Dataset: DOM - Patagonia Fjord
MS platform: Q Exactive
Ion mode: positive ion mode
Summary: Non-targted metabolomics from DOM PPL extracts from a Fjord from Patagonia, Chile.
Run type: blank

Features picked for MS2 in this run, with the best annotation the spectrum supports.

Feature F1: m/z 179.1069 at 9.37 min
81.070:2 91.054:2 93.070:3 95.049:2 95.086:10[C7H11+ (loss of C4H4O2)] 97.065:3 105.070:5[C8H9+ (loss of C3H6O2)] 107.086:2 109.065:6[C7H9O+ (loss of C4H6O)] 109.101:9[C8H13+ (loss of C3H2O2)] 119.086:6[C9H11+ (loss of C2H4O2)] 121.065:3 121.101:2 133.101:22 135.080:3 136.088:3 137.061:2 137.096:94[C9H13O+ (loss of C2H2O)] 143.086:6[C11H11+ (loss of 2 H2O)] 151.112:2 161.096:47[C11H13O+ (loss of H2O)] 179.107:100[C11H15O2+ precursor]
Result: Composition C11H15O2+; not identified further. Likely class: Organooxygen compounds. Estimated probability 1.00.

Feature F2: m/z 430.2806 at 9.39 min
85.065:9[C5H9O+] 93.070:9[C7H9+] 95.049:7[C6H7O+] 97.065:13[C6H9O+] 99.044:13[C5H7O2+] 101.060:9[C5H9O2+] 107.086:8[C8H11+] 109.065:9[C7H9O+] 111.080:11[C7H11O+] 121.101:7 127.075:10 133.101:7 145.101:8 151.112:8[C10H15O+] 163.112:8[C11H15O+] 167.107:9[C10H15O2+] 205.122:20[C13H17O2+] 211.133:9[C12H19O3+] 223.133:37[C13H19O3+] 239.128:8[C13H19O4+ (loss of C9H21NO3)] 241.143:100[C13H21O4+ (loss of C9H19NO3)] 395.243:12[C22H35O6+ (loss of H2O + NH3)]
Result: Likely formula C22H36O7 ([M+NH4]+, ion C22H40NO7+). Estimated probability 0.99.

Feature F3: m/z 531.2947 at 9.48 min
85.065:7[C5H9O+] 93.070:9[C7H9+] 95.049:8[C6H7O+] 95.086:7[C7H11+] 99.044:14[C5H7O2+] 107.086:9[C8H11+] 109.065:13[C7H9O+] 111.081:8[C7H11O+] 119.086:7[C9H11+] 121.101:6 123.080:8 125.096:6 127.075:6 133.101:8 135.081:8 145.101:6 149.096:10 161.096:6[C11H13O+] 165.091:10 175.112:6[C12H15O+] 183.102:7[C10H15O3+] 531.294:100[C30H43O8+ precursor]
Result: Level 4: C30H43O8+.

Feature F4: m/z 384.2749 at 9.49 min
85.065:38[C5H9O+] 93.070:32[C7H9+] 95.086:47[C7H11+] 97.065:39[C6H9O+] 99.044:100[C5H7O2+] 107.086:31[C8H11+] 109.065:38[C7H9O+] 111.080:57[C7H11O+] 123.080:32 125.096:40 133.101:30 139.075:74[C8H11O2+] 151.112:36[C10H15O+] 157.086:68[C8H13O3+] 167.107:30[C10H15O2+] 175.148:36[C13H19+] 189.128:39[C13H17O+ (loss of C8H21NO4)] 228.196:63[C13H26NO2+ (loss of C8H12O3)] 299.200:49[C20H27O2+ (loss of CH11NO3)] 317.211:70[C20H29O3+ (loss of CH9NO2)] 335.221:58[C20H31O4+ (loss of CH7NO)] 367.249:35[C21H35O5+ (loss of NH3)]
Result: Composition C21H38NO5+; not identified further. Estimated probability 1.00.

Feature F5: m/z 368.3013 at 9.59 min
89.060:100[C4H9O2+] 93.070:11[C7H9+] 99.044:14[C5H7O2+] 101.060:11[C5H9O2+] 107.086:12[C8H11+] 109.065:10[C7H9O+] 116.053:10 123.080:11 125.096:13 133.086:77 135.080:10 149.096:14 150.021:22 167.107:19[C10H15O2+] 177.112:13[C8H17O4+ (loss of C10H25NO2)] 183.102:10[C10H15O3+ (loss of C8H27NO3)] 195.102:28 239.149:66[C10H23O6+ (loss of C8H19N)] 315.196:11 333.206:16 351.218:13 351.274:20[C18H39O6+ (loss of NH3)]
Result: Likely formula C18H38O6 ([M+NH4]+, ion C18H42NO6+). Likely class: Organooxygen compounds. Estimated probability 0.93.
Chance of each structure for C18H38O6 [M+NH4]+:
37% 3,6,9,12,15-Pentaoxatricosan-1-ol, CCCCCCCCOCCOCCOCCOCCOCCO
3% CCC(C)CCCCOCCOCCOCCOCCOCCO
60% something else

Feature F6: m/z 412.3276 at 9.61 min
81.070:13[C6H9+] 89.060:100[C4H9O2+] 93.070:23[C7H9+] 95.086:14[C7H11+] 99.044:39[C5H7O2+] 107.086:19[C8H11+] 109.065:18[C7H9O+] 111.081:13[C7H11O+] 121.101:12 123.080:19 125.096:14 133.086:51 133.101:16 135.080:13 149.096:14 151.112:14[C10H15O+] 167.107:14[C10H15O2+] 177.112:17[C8H17O4+] 183.102:14[C10H15O3+] 283.176:26[C12H27O7+ (loss of C8H19N)] 377.232:15 395.300:17[C20H43O7+ (loss of NH3)]
Result: Likely formula C20H42O7 ([M+NH4]+, ion C20H46NO7+). Estimated probability 0.96.
Chance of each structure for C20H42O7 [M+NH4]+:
43% CCCCCCCCOCCOCCOCCOCCOCCOCCO
57% something else

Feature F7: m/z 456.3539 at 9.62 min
85.065:9[C5H9O+] 89.060:100[C4H9O2+] 93.070:12[C7H9+] 95.049:10[C6H7O+] 95.086:10[C7H11+] 99.044:14[C5H7O2+] 107.086:8[C8H11+] 109.065:12[C7H9O+] 111.081:11[C7H11O+] 121.101:8 123.081:9 125.096:10 133.086:64 135.081:8 149.096:8 167.107:9[C10H15O2+] 177.112:20[C8H17O4+] 183.102:9[C10H15O3+] 327.202:19[C14H31O8+ (loss of C8H19N)] 389.233:11 407.245:8 439.327:12[C22H47O8+ (loss of NH3)]
Result: Likely formula C22H46O8 ([M+NH4]+, ion C22H50NO8+). Likely class: Organooxygen compounds. Estimated probability 0.92.
Chance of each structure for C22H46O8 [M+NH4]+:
28% CCCCCCCCOCCOCCOCCOCCOCCOCCOCCO
3% CCCCC(CC)COCCOCCOCCOCCOCCOCCOCCO
69% something else

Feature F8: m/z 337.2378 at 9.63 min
81.070:17[C6H9+] 85.065:17 93.070:30[C7H9+] 95.086:32[C7H11+] 99.044:26[C5H7O2+] 107.086:32[C8H11+] 109.065:20[C7H9O+] 109.101:17[C8H13+] 111.081:21[C7H11O+] 119.086:23[C9H11+] 121.101:37 123.081:34 125.096:20 133.101:29 135.081:18 145.101:18 151.112:30[C10H15O+ (loss of C10H18O3)] 159.117:21[C12H15+ (loss of C8H18O4)] 173.133:23[C13H17+ (loss of C7H16O4)] 175.148:20 301.216:18[C20H29O2+ (loss of 2 H2O)] 337.236:100[C20H33O4+ precursor]
Result: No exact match. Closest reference: FA 18:2;O3 ([M+H-2H2O]+ 293.2111), shifted by +44.0262 (+C2H4O). (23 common, 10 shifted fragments) That gives C20H33O4+. The scaffold is a hypothesis.

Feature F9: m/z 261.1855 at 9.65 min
81.070:37[C6H9+ (loss of C11H16O2)] 85.065:22[C5H9O+ (loss of C12H16O)] 93.070:88[C7H9+ (loss of C10H16O2)] 95.086:74[C7H11+ (loss of C10H14O2)] 105.070:53[C8H9+ (loss of C9H16O2)] 107.086:29[C8H11+ (loss of C9H14O2)] 109.065:42[C7H9O+ (loss of C10H16O)] 111.080:22[C7H11O+ (loss of C10H14O)] 119.086:86[C9H11+ (loss of C8H14O2)] 121.101:21 131.086:23[C10H11+ (loss of C7H14O2)] 133.101:31 135.117:22[C10H15+ (loss of C7H10O2)] 137.096:61[C9H13O+ (loss of C8H12O)] 143.086:24[C11H11+ (loss of C6H14O2)] 145.101:86 157.101:25[C12H13+ (loss of C5H12O2)] 159.117:90[C12H15+ (loss of C5H10O2)] 161.133:100[C12H17+ (loss of C5H8O2)] 177.127:39[C12H17O+ (loss of C5H8O)] 185.133:51[C14H17+ (loss of C3H8O2)] 203.143:42[C14H19O+ (loss of C3H6O)]
Result: Composition C17H25O2+; not identified further. Estimated probability 1.00.

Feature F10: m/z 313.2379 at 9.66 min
81.070:19[C6H9+] 83.086:22[C6H11+] 85.065:13[C5H9O+] 95.086:39[C7H11+] 107.086:25[C8H11+] 109.065:13[C7H9O+] 109.101:100[C8H13+] 111.081:12[C7H11O+] 115.075:13[C6H11O2+ (loss of C12H22O2)] 119.086:13[C9H11+ (loss of C9H22O4)] 121.101:23 123.117:36[C9H15+ (loss of C9H18O4)] 125.096:20 135.117:20[C10H15+ (loss of C8H18O4)] 137.133:15[C10H17+ (loss of C8H16O4)] 143.107:20[C8H15O2+ (loss of C10H18O2)] 149.133:24[C11H17+ (loss of C7H16O4)] 151.148:20[C11H19+ (loss of C7H14O4)] 171.102:13[C9H15O3+ (loss of C9H18O)] 191.179:13[C14H23+ (loss of C4H10O4)] 231.211:23[C17H27+ (loss of CH6O4)] 295.227:15[C18H31O3+ (loss of H2O)]
Result: Composition C18H33O4+; not identified further. Estimated probability 1.00.

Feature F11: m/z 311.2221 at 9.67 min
81.070:31[C6H9+] 85.065:32[C5H9O+] 93.070:45[C7H9+] 95.086:52[C7H11+] 99.044:37[C5H7O2+] 107.086:43[C8H11+] 109.065:43[C7H9O+] 109.101:41[C8H13+] 111.081:62[C7H11O+] 119.086:37[C9H11+ (loss of C9H20O4)] 121.101:36 123.081:56 125.096:69 133.101:37 135.081:31 147.117:39[C11H15+ (loss of C7H16O4)] 151.112:41[C10H15O+ (loss of C8H16O3)] 153.091:33[C9H13O2+ (loss of C9H18O2)] 189.128:53 207.138:55[C13H19O2+ (loss of C5H12O2)] 275.201:100[C18H27O2+ (loss of 2 H2O)] 293.211:88[C18H29O3+ (loss of H2O)]
Result: Composition C18H31O4+; not identified further. Estimated probability 0.99.

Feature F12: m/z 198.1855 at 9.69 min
81.070:7[C6H9+ (loss of C6H15NO)] 83.086:16[C6H11+ (loss of C6H13NO)] 86.060:16[C4H8NO+ (loss of C8H16)] 93.070:3[C7H9+ (loss of C5H15NO)] 95.086:5[C7H11+ (loss of C5H13NO)] 97.065:5[C6H9O+ (loss of C6H15N)] 97.101:10[C7H13+ (loss of C5H11NO)] 100.076:5[C5H10NO+ (loss of C7H14)] 107.086:7[C8H11+ (loss of C4H13NO)] 109.101:3[C8H13+ (loss of C4H11NO)] 111.081:4[C7H11O+ (loss of C5H13N)] 114.091:5[C6H12NO+ (loss of C6H12)] 121.101:5 123.117:2[C9H15+ (loss of C3H9NO)] 125.096:3 128.107:3[C7H14NO+ (loss of C5H10)] 135.117:2[C10H15+ (loss of C2H9NO)] 142.123:1[C8H16NO+ (loss of C4H8)] 156.175:2[C10H22N+ (loss of C2H2O)] 163.148:17[C12H19+ (loss of H2O + NH3)] 181.159:9[C12H21O+ (loss of NH3)] 198.185:100[C12H24NO+ precursor]
Result: Composition C12H24NO+; not identified further. Estimated probability 1.00.
